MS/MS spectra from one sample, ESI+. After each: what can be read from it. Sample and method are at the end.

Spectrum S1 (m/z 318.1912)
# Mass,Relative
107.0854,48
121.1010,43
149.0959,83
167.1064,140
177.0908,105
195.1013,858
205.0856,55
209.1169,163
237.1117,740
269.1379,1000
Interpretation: Likely formula C15H24O6 ([M+NH4]+, ion C15H28NO6+). Estimated probability 0.99. Retention 8.7 min.
Assigned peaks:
  269.1379 = C14H21O5+ (loss of CH7NO)
  237.1117 = C13H17O4+ (loss of C2H11NO2)
  209.1169 = C12H17O3+
  205.0856 = C12H13O3+
  167.1064 = C10H15O2+
  149.0959 = C10H13O+
  121.1010 = C9H13+
  107.0854 = C8H11+

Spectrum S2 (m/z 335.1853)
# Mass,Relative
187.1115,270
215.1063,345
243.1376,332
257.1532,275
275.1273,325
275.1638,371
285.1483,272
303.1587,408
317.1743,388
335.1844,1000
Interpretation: Composition C19H27O5+; not identified further. Estimated probability 1.00. Retention 8.9 min.
Assigned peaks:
  335.1844 = C19H27O5+ precursor
  317.1743 = C19H25O4+ (loss of H2O)
  303.1587 = C18H23O4+ (loss of CH4O)
  285.1483 = C18H21O3+ (loss of CH6O2)
  275.1638 = C17H23O3+ (loss of C2H4O2)
  275.1273 = C16H19O4+ (loss of C3H8O)
  257.1532 = C17H21O2+ (loss of C2H6O3)
  243.1376 = C16H19O2+ (loss of C3H8O3)
  215.1063 = C14H15O2+
  187.1115 = C13H15O+

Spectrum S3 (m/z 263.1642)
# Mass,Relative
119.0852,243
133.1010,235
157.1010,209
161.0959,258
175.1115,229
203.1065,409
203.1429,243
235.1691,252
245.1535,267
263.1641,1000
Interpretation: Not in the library, but it fragments like Damsin (C=C1C(=O)OC2C1CCC(C)C1CCC(=O)C12C) offset by +14.0157 = +CH2. 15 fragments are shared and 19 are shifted. Ion C16H23O3+, neutral C16H22O3. Treat the relationship as a lead only. Retention 8.8 min.
Assigned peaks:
  263.1641 = C16H23O3+ precursor
  245.1535 = C16H21O2+ (loss of H2O)
  203.1429 = C14H19O+ (loss of C2H4O2)
  203.1065 = C13H15O2+ (loss of C3H8O)
  175.1115 = C12H15O+ (loss of C4H8O2)
  161.0959 = C11H13O+
  157.1010 = C12H13+
  133.1010 = C10H13+
  119.0852 = C9H11+

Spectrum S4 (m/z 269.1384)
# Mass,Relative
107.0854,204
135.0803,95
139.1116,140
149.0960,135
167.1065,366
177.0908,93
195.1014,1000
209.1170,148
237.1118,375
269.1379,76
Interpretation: Composition C14H21O5+; not identified further. Estimated probability 1.00. Retention 8.7 min.
Assigned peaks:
  269.1379 = C14H21O5+ precursor
  237.1118 = C13H17O4+ (loss of CH4O)
  209.1170 = C12H17O3+ (loss of C2H4O2)
  195.1014 = C11H15O3+ (loss of C3H6O2)
  177.0908 = C11H13O2+ (loss of C3H8O3)
  167.1065 = C10H15O2+
  149.0960 = C10H13O+
  139.1116 = C9H15O+
  135.0803 = C9H11O+
  107.0854 = C8H11+

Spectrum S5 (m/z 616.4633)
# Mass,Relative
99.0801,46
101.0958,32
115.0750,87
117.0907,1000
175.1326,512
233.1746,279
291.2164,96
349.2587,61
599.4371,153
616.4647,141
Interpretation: PPG (10), CC(O)COC(C)COC(C)COC(C)COC(C)COC(C)COC(C)COC(C)COC(C)COC(C)CO or a close isomer (C30H62O11, [M+NH4]+). Likely class: Organooxygen compounds. Estimated probability 0.92. Retention 8.8 min.
Chance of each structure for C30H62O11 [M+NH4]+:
  PPG (10), CC(O)COC(C)COC(C)COC(C)COC(C)COC(C)COC(C)COC(C)COC(C)COC(C)CO (0.47)
  CC(O)COC(C)COC(C)COC(C)COC(C)COCC(C)OCC(C)OCC(C)OCC(C)OCC(C)O (0.10)
  something else (0.43)
Assigned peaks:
  616.4647 = C30H66NO11+ precursor
  291.2164 = C15H31O5+
  233.1746 = C12H25O4+
  175.1326 = C9H19O3+
  117.0907 = C6H13O2+
  115.0750 = C6H11O2+
  99.0801 = C6H11O+

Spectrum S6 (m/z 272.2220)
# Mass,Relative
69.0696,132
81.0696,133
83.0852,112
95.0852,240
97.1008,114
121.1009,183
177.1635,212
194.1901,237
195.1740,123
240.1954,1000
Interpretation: Composition C15H30NO3+; not identified further. Estimated probability 1.00. Retention 9.1 min.
Assigned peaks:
  240.1954 = C14H26NO2+ (loss of CH4O)
  195.1740 = C13H23O+ (loss of C2H7NO2)
  194.1901 = C13H24N+ (loss of C2H6O3)
  177.1635 = C13H21+ (loss of C2H9NO3)
  121.1009 = C9H13+
  97.1008 = C7H13+
  95.0852 = C7H11+
  83.0852 = C6H11+
  81.0696 = C6H9+
  69.0696 = C5H9+

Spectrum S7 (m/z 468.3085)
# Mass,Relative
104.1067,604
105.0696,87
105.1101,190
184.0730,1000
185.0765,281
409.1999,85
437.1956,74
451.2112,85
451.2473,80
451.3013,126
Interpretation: LPC 14:0, C22H46NO7P, [M+H]+; lysophosphatidylcholine by its class-specific fragments. Retention 9.1 min.
Assigned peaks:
  184.0730 = C5H15NO4P+
  105.0696 = C8H9+
  104.1067 = C5H14NO+

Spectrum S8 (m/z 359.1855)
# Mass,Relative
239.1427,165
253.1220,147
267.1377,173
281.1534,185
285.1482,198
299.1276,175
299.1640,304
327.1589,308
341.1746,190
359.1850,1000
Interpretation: Composition C21H27O5+; not identified further. Estimated probability 1.00. Retention 9.0 min.
Assigned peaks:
  359.1850 = C21H27O5+ precursor
  341.1746 = C21H25O4+ (loss of H2O)
  327.1589 = C20H23O4+ (loss of CH4O)
  299.1640 = C19H23O3+ (loss of C2H4O2)
  299.1276 = C18H19O4+ (loss of C3H8O)
  285.1482 = C18H21O3+ (loss of C3H6O2)
  281.1534 = C19H21O2+ (loss of C2H6O3)
  267.1377 = C18H19O2+ (loss of C3H8O3)
  253.1220 = C17H17O2+
  239.1427 = C17H19O+

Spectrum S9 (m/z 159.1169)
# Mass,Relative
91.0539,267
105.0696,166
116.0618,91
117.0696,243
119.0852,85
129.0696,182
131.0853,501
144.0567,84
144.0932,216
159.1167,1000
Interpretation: Composition C12H15+; not identified further. Estimated probability 1.00. Retention 8.9 min.
Assigned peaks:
  159.1167 = C12H15+ precursor
  144.0932 = C11H12+•
  131.0853 = C10H11+ (loss of C2H4)
  129.0696 = C10H9+ (loss of C2H6)
  119.0852 = C9H11+ (loss of C3H4)
  117.0696 = C9H9+ (loss of C3H6)
  116.0618 = C9H8+•
  105.0696 = C8H9+ (loss of C4H6)
  91.0539 = C7H7+ (loss of C5H8)

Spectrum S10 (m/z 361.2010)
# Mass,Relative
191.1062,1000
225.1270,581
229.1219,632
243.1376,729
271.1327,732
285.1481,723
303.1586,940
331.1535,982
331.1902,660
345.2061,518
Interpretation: Composition C21H29O5+; not identified further. Estimated probability 0.99. Retention 9.0 min.
Assigned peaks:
  331.1902 = C20H27O4+ (loss of CH2O)
  331.1535 = C19H23O5+ (loss of C2H6)
  303.1586 = C18H23O4+ (loss of C3H6O)
  285.1481 = C18H21O3+ (loss of C3H8O2)
  271.1327 = C17H19O3+ (loss of C4H10O2)
  243.1376 = C16H19O2+
  229.1219 = C15H17O2+
  225.1270 = C16H17O+
  191.1062 = C12H15O2+

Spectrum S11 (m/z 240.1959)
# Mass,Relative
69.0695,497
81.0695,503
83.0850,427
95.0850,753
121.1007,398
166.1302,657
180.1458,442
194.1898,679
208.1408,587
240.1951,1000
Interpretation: Composition C14H26NO2+; not identified further. Estimated probability 0.99. Retention 9.1 min.
Assigned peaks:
  240.1951 = C14H26NO2+ precursor
  194.1898 = C13H24N+ (loss of CH2O2)
  121.1007 = C9H13+
  95.0850 = C7H11+
  83.0850 = C6H11+
  81.0695 = C6H9+
  69.0695 = C5H9+

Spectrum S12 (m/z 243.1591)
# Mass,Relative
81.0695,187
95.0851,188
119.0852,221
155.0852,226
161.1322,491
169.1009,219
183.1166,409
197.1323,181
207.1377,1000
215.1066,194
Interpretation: Composition C13H23O4+; not identified further. Estimated probability 0.98. Retention 8.8 min.
Assigned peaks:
  207.1377 = C13H19O2+ (loss of 2 H2O)
  161.1322 = C12H17+ (loss of CH6O4)
  155.0852 = C12H11+ (loss of CH12O4)
  119.0852 = C9H11+
  95.0851 = C7H11+
  81.0695 = C6H9+

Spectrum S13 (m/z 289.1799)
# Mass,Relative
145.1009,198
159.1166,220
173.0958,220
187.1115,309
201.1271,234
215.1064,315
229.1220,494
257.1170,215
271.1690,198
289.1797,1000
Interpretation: Composition C18H25O3+; not identified further. Estimated probability 0.99. Retention 9.1 min.
Assigned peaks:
  289.1797 = C18H25O3+ precursor
  271.1690 = C18H23O2+ (loss of H2O)
  229.1220 = C15H17O2+ (loss of C3H8O)
  215.1064 = C14H15O2+ (loss of C4H10O)
  201.1271 = C14H17O+ (loss of C4H8O2)
  187.1115 = C13H15O+
  173.0958 = C12H13O+
  159.1166 = C12H15+
  145.1009 = C11H13+

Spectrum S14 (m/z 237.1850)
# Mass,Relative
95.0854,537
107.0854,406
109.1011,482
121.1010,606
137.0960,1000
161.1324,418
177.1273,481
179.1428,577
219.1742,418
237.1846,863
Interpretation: Composition C15H25O2+; not identified further. Likely class: Prenol lipids. Estimated probability 1.00. Retention 8.9 min.
Assigned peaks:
  237.1846 = C15H25O2+ precursor
  219.1742 = C15H23O+ (loss of H2O)
  179.1428 = C12H19O+ (loss of C3H6O)
  177.1273 = C12H17O+ (loss of C3H8O)
  161.1324 = C12H17+ (loss of C3H8O2)
  137.0960 = C9H13O+
  121.1010 = C9H13+
  109.1011 = C8H13+
  107.0854 = C8H11+
  95.0854 = C7H11+

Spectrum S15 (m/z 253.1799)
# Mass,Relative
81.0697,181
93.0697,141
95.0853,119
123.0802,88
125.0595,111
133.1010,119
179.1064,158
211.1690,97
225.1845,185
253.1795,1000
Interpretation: Composition C15H25O3+; not identified further. Estimated probability 1.00. Retention 9.1 min.
Assigned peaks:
  253.1795 = C15H25O3+ precursor
  225.1845 = C14H25O2+ (loss of CO)
  211.1690 = C13H23O2+ (loss of C2H2O)
  179.1064 = C11H15O2+ (loss of C4H10O)
  133.1010 = C10H13+
  125.0595 = C7H9O2+
  123.0802 = C8H11O+
  95.0853 = C7H11+
  93.0697 = C7H9+
  81.0697 = C6H9+

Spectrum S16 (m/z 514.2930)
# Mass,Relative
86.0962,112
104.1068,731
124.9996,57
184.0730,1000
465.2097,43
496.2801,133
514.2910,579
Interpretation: lysophosphatidylcholine; LPC 18:5; C26H44NO7P; [M+H]+. Retention 8.7 min.
Assigned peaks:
  514.2910 = C26H45NO7P+ precursor
  496.2801 = C26H43NO6P+ (loss of H2O)
  184.0730 = C5H15NO4P+
  124.9996 = C2H6O4P+
  104.1068 = C5H14NO+
  86.0962 = C5H12N+

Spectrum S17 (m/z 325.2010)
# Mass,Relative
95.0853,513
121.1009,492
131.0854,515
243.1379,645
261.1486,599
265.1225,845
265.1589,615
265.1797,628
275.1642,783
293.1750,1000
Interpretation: Composition C18H29O5+; not identified further. Estimated probability 0.98. Retention 9.0 min.
Assigned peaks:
  293.1750 = C17H25O4+ (loss of CH4O)
  275.1642 = C17H23O3+ (loss of CH6O2)
  265.1797 = C16H25O3+ (loss of C2H4O2)
  261.1486 = C16H21O3+ (loss of C2H8O2)
  243.1379 = C16H19O2+ (loss of C2H10O3)
  131.0854 = C10H11+
  121.1009 = C9H13+
  95.0853 = C7H11+

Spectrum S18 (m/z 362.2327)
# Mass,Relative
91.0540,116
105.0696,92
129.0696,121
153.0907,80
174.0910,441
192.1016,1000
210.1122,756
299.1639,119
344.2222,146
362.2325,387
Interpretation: Composition C21H32NO4+; not identified further. Estimated probability 1.00. Retention 8.8 min.
Assigned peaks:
  362.2325 = C21H32NO4+ precursor
  344.2222 = C21H30NO3+ (loss of H2O)
  299.1639 = C19H23O3+ (loss of C2H9NO)
  210.1122 = C11H16NO3+
  192.1016 = C11H14NO2+
  174.0910 = C11H12NO+
  153.0907 = C9H13O2+
  129.0696 = C10H9+
  105.0696 = C8H9+
  91.0540 = C7H7+

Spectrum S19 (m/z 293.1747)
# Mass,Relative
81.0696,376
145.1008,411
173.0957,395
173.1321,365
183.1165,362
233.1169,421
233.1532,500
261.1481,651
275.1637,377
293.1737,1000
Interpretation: Composition C17H25O4+; not identified further. Estimated probability 0.99. Retention 9.1 min.
Assigned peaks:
  293.1737 = C17H25O4+ precursor
  275.1637 = C17H23O3+ (loss of H2O)
  261.1481 = C16H21O3+ (loss of CH4O)
  233.1532 = C15H21O2+ (loss of C2H4O2)
  233.1169 = C14H17O3+ (loss of C3H8O)
  183.1165 = C14H15+
  173.1321 = C13H17+
  173.0957 = C12H13O+
  145.1008 = C11H13+
  81.0696 = C6H9+

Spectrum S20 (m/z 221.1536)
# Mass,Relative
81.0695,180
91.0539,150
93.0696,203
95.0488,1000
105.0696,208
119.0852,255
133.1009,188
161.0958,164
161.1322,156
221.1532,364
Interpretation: Composition C14H21O2+; not identified further. Estimated probability 1.00. Retention 8.9 min.
Assigned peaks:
  221.1532 = C14H21O2+ precursor
  161.1322 = C12H17+ (loss of C2H4O2)
  161.0958 = C11H13O+ (loss of C3H8O)
  133.1009 = C10H13+ (loss of C4H8O2)
  119.0852 = C9H11+
  105.0696 = C8H9+
  95.0488 = C6H7O+
  93.0696 = C7H9+
  91.0539 = C7H7+
  81.0695 = C6H9+

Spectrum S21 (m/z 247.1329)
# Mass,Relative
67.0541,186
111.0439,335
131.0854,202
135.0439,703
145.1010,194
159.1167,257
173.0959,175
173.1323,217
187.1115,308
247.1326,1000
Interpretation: Composition C15H19O3+; not identified further. Estimated probability 1.00. Retention 8.8 min.
Assigned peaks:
  247.1326 = C15H19O3+ precursor
  187.1115 = C13H15O+ (loss of C2H4O2)
  173.1323 = C13H17+ (loss of C2H2O3)
  173.0959 = C12H13O+ (loss of C3H6O2)
  159.1167 = C12H15+ (loss of C3H4O3)
  145.1010 = C11H13+
  135.0439 = C8H7O2+
  131.0854 = C10H11+
  111.0439 = C6H7O2+
  67.0541 = C5H7+

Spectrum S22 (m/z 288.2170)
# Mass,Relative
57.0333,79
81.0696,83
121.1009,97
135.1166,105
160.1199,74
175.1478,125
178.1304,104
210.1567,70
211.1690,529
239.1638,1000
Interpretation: Likely formula C15H26O4 ([M+NH4]+, ion C15H30NO4+). Estimated probability 0.97. Retention 8.9 min.
Assigned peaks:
  239.1638 = C14H23O3+ (loss of CH7NO)
  211.1690 = C13H23O2+ (loss of C2H7NO2)
  175.1478 = C13H19+
  135.1166 = C10H15+
  121.1009 = C9H13+
  81.0696 = C6H9+
  57.0333 = C3H5O+

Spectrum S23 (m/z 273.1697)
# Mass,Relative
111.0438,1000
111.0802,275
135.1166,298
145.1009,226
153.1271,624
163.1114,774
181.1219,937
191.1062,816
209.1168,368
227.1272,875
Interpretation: Likely formula C14H24O5 ([M+H]+, ion C14H25O5+). Estimated probability 0.99. Retention 8.8 min.
Assigned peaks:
  227.1272 = C12H19O4+ (loss of C2H6O)
  209.1168 = C12H17O3+ (loss of C2H8O2)
  191.1062 = C12H15O2+ (loss of C2H10O3)
  181.1219 = C11H17O2+ (loss of C3H8O3)
  163.1114 = C11H15O+
  153.1271 = C10H17O+
  145.1009 = C11H13+
  135.1166 = C10H15+
  111.0802 = C7H11O+
  111.0438 = C6H7O2+

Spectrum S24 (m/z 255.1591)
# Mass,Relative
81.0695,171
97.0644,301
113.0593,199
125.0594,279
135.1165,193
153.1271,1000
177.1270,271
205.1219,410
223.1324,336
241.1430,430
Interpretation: Composition C14H23O4+; not identified further. Estimated probability 1.00. Retention 9.0 min.
Assigned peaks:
  241.1430 = C13H21O4+ (loss of CH2)
  223.1324 = C13H19O3+ (loss of CH4O)
  205.1219 = C13H17O2+ (loss of CH6O2)
  177.1270 = C12H17O+ (loss of C2H6O3)
  153.1271 = C10H17O+
  135.1165 = C10H15+
  125.0594 = C7H9O2+
  113.0593 = C6H9O2+
  97.0644 = C6H9O+
  81.0695 = C6H9+

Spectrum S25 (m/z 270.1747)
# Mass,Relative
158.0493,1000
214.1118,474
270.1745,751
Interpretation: Likely formula C12H23N5S ([M+H]+, ion C12H24N5S+). Estimated probability 0.99. Retention 8.9 min.
Chance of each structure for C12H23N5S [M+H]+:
  CSc1nc(NC(C)(C)C)nc(NC(C)(C)C)n1 (0.45)
  something else (0.55)
Assigned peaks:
  270.1745 = C12H24N5S+ precursor
  214.1118 = C8H16N5S+ (loss of C4H8)

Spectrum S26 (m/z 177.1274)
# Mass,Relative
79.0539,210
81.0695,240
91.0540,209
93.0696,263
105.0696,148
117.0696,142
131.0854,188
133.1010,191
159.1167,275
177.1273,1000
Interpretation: Composition C12H17O+; not identified further. Estimated probability 1.00. Retention 8.8 min.
Assigned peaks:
  177.1273 = C12H17O+ precursor
  159.1167 = C12H15+ (loss of H2O)
  133.1010 = C10H13+ (loss of C2H4O)
  131.0854 = C10H11+ (loss of C2H6O)
  117.0696 = C9H9+ (loss of C3H8O)
  105.0696 = C8H9+ (loss of C4H8O)
  93.0696 = C7H9+ (loss of C5H8O)
  91.0540 = C7H7+ (loss of C5H10O)
  81.0695 = C6H9+ (loss of C6H8O)
  79.0539 = C6H7+ (loss of C6H10O)

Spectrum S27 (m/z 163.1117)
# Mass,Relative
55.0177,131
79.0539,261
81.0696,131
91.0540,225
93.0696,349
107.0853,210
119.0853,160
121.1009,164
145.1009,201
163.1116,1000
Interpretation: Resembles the [M+H-2H2O]+ spectrum of Dihydrojasmonic Acid (CCCCCC1C(=O)CCC1CC(=O)O, m/z 177.1274); the precursor differs by -CH2. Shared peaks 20, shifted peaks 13. That gives C11H15O+. The formula is firmer than the structure. Possibly an in-source product of S23. Retention 8.8 min.
Assigned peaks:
  163.1116 = C11H15O+ precursor
  145.1009 = C11H13+ (loss of H2O)
  121.1009 = C9H13+ (loss of C2H2O)
  119.0853 = C9H11+ (loss of C2H4O)
  107.0853 = C8H11+ (loss of C3H4O)
  93.0696 = C7H9+ (loss of C4H6O)
  91.0540 = C7H7+ (loss of C4H8O)
  81.0696 = C6H9+ (loss of C5H6O)
  79.0539 = C6H7+ (loss of C5H8O)
  55.0177 = C3H3O+

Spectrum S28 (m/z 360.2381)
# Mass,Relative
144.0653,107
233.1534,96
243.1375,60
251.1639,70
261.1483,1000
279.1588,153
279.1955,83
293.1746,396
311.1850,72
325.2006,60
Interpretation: Likely formula C18H30O6 ([M+NH4]+, ion C18H34NO6+). Estimated probability 0.98. Retention 9.0 min.
Assigned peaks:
  325.2006 = C18H29O5+ (loss of H2O + NH3)
  311.1850 = C17H27O5+ (loss of CH7NO)
  293.1746 = C17H25O4+ (loss of CH9NO2)
  279.1955 = C17H27O3+ (loss of CH7NO3)
  279.1588 = C16H23O4+ (loss of C2H11NO2)
  261.1483 = C16H21O3+ (loss of C2H13NO3)
  251.1639 = C15H23O3+
  243.1375 = C16H19O2+
  233.1534 = C15H21O2+

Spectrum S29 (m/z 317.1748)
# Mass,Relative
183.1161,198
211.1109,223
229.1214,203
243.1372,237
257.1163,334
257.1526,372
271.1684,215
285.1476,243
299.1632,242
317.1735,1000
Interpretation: Composition C19H25O4+; not identified further. Estimated probability 1.00. Retention 8.9 min.
Assigned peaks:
  317.1735 = C19H25O4+ precursor
  299.1632 = C19H23O3+ (loss of H2O)
  285.1476 = C18H21O3+ (loss of CH4O)
  271.1684 = C18H23O2+ (loss of CH2O2)
  257.1526 = C17H21O2+ (loss of C2H4O2)
  257.1163 = C16H17O3+ (loss of C3H8O)
  243.1372 = C16H19O2+ (loss of C3H6O2)
  229.1214 = C15H17O2+ (loss of C4H8O2)
  211.1109 = C15H15O+
  183.1161 = C14H15+

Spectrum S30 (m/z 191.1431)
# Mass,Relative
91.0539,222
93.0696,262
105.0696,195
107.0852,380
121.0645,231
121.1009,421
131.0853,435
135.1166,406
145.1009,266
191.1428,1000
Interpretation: Composition C13H19O+; not identified further. Estimated probability 1.00. Retention 8.9 min.
Assigned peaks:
  191.1428 = C13H19O+ precursor
  145.1009 = C11H13+ (loss of C2H6O)
  135.1166 = C10H15+ (loss of C3H4O)
  131.0853 = C10H11+ (loss of C3H8O)
  121.1009 = C9H13+ (loss of C4H6O)
  121.0645 = C8H9O+ (loss of C5H10)
  107.0852 = C8H11+ (loss of C5H8O)
  105.0696 = C8H9+ (loss of C5H10O)
  93.0696 = C7H9+ (loss of C6H10O)
  91.0539 = C7H7+

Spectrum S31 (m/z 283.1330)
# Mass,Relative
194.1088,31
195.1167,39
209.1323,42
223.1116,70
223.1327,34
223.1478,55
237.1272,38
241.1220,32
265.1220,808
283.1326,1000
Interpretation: Composition C18H19O3+; not identified further. Estimated probability 1.00. Retention 9.0 min.
Assigned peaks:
  283.1326 = C18H19O3+ precursor
  265.1220 = C18H17O2+ (loss of H2O)
  237.1272 = C17H17O+ (loss of CH2O2)
  223.1116 = C16H15O+ (loss of C2H4O2)
  209.1323 = C16H17+ (loss of C2H2O3)
  195.1167 = C15H15+ (loss of C3H4O3)

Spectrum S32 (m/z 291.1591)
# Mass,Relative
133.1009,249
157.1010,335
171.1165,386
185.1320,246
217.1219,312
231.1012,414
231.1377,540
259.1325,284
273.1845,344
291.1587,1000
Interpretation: Composition C17H23O4+; not identified further. Estimated probability 1.00. Retention 9.0 min.
Assigned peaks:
  291.1587 = C17H23O4+ precursor
  259.1325 = C16H19O3+ (loss of CH4O)
  231.1377 = C15H19O2+ (loss of C2H4O2)
  231.1012 = C14H15O3+ (loss of C3H8O)
  217.1219 = C14H17O2+ (loss of C3H6O2)
  185.1320 = C14H17+
  171.1165 = C13H15+
  157.1010 = C12H13+
  133.1009 = C10H13+

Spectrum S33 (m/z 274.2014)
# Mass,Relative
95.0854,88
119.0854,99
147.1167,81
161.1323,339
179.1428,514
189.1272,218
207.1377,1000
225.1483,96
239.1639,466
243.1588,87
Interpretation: Composition C14H28NO4+; not identified further. Estimated probability 1.00. Retention 8.9 min.
Assigned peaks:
  243.1588 = C13H23O4+ (loss of CH5N)
  239.1639 = C14H23O3+ (loss of H2O + NH3)
  225.1483 = C13H21O3+ (loss of CH7NO)
  207.1377 = C13H19O2+ (loss of CH9NO2)
  189.1272 = C13H17O+ (loss of CH11NO3)
  179.1428 = C12H19O+ (loss of C2H9NO3)
  161.1323 = C12H17+
  147.1167 = C11H15+
  119.0854 = C9H11+
  95.0854 = C7H11+

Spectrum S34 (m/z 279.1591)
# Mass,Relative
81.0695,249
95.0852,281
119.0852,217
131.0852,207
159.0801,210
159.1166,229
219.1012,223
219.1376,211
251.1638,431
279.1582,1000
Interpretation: Composition C16H23O4+; not identified further. Estimated probability 1.00. Retention 8.9 min.
Assigned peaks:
  279.1582 = C16H23O4+ precursor
  251.1638 = C15H23O3+ (loss of CO)
  219.1376 = C14H19O2+ (loss of C2H4O2)
  219.1012 = C13H15O3+ (loss of C3H8O)
  159.1166 = C12H15+
  159.0801 = C11H11O+
  131.0852 = C10H11+
  119.0852 = C9H11+
  95.0852 = C7H11+
  81.0695 = C6H9+

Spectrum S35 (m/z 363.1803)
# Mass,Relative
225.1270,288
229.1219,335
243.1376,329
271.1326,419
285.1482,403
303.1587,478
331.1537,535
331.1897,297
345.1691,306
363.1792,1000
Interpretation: Likely formula C20H26O6 ([M+H]+, ion C20H27O6+). Estimated probability 0.81. Retention 8.9 min.
Assigned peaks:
  363.1792 = C20H27O6+ precursor
  345.1691 = C20H25O5+ (loss of H2O)
  331.1537 = C19H23O5+ (loss of CH4O)
  303.1587 = C18H23O4+ (loss of C2H4O2)
  285.1482 = C18H21O3+ (loss of C2H6O3)
  271.1326 = C17H19O3+ (loss of C3H8O3)
  243.1376 = C16H19O2+
  229.1219 = C15H17O2+
  225.1270 = C16H17O+

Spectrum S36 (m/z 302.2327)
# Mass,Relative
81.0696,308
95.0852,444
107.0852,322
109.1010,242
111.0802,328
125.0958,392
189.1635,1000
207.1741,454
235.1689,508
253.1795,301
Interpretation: Composition C16H32NO4+; not identified further. Estimated probability 1.00. Retention 9.0 min.
Assigned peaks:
  253.1795 = C15H25O3+ (loss of CH7NO)
  235.1689 = C15H23O2+ (loss of CH9NO2)
  207.1741 = C14H23O+ (loss of C2H9NO3)
  189.1635 = C14H21+
  125.0958 = C8H13O+
  111.0802 = C7H11O+
  109.1010 = C8H13+
  107.0852 = C8H11+
  95.0852 = C7H11+
  81.0696 = C6H9+

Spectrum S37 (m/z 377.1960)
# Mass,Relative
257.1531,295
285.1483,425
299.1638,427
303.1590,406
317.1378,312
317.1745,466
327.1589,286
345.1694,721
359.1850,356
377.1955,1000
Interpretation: Likely formula C21H28O6 ([M+H]+, ion C21H29O6+). Estimated probability 0.87. Retention 9.1 min.
Assigned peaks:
  377.1955 = C21H29O6+ precursor
  359.1850 = C21H27O5+ (loss of H2O)
  345.1694 = C20H25O5+ (loss of CH4O)
  327.1589 = C20H23O4+ (loss of CH6O2)
  317.1745 = C19H25O4+ (loss of C2H4O2)
  317.1378 = C18H21O5+ (loss of C3H8O)
  303.1590 = C18H23O4+ (loss of C3H6O2)
  299.1638 = C19H23O3+ (loss of C2H6O3)
  285.1483 = C18H21O3+ (loss of C3H8O3)
  257.1531 = C17H21O2+

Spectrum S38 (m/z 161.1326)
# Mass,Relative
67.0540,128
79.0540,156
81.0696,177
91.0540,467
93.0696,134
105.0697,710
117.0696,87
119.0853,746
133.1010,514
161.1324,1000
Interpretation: Composition C12H17+; not identified further. Estimated probability 0.99. Retention 9.1 min.
Assigned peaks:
  161.1324 = C12H17+ precursor
  133.1010 = C10H13+ (loss of C2H4)
  119.0853 = C9H11+ (loss of C3H6)
  117.0696 = C9H9+ (loss of C3H8)
  105.0697 = C8H9+ (loss of C4H8)
  93.0696 = C7H9+ (loss of C5H8)
  91.0540 = C7H7+ (loss of C5H10)
  81.0696 = C6H9+ (loss of C6H8)
  79.0540 = C6H7+ (loss of C6H10)
  67.0540 = C5H7+ (loss of C7H10)

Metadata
Instrument: Orbitrap Fusion Lumos
Material: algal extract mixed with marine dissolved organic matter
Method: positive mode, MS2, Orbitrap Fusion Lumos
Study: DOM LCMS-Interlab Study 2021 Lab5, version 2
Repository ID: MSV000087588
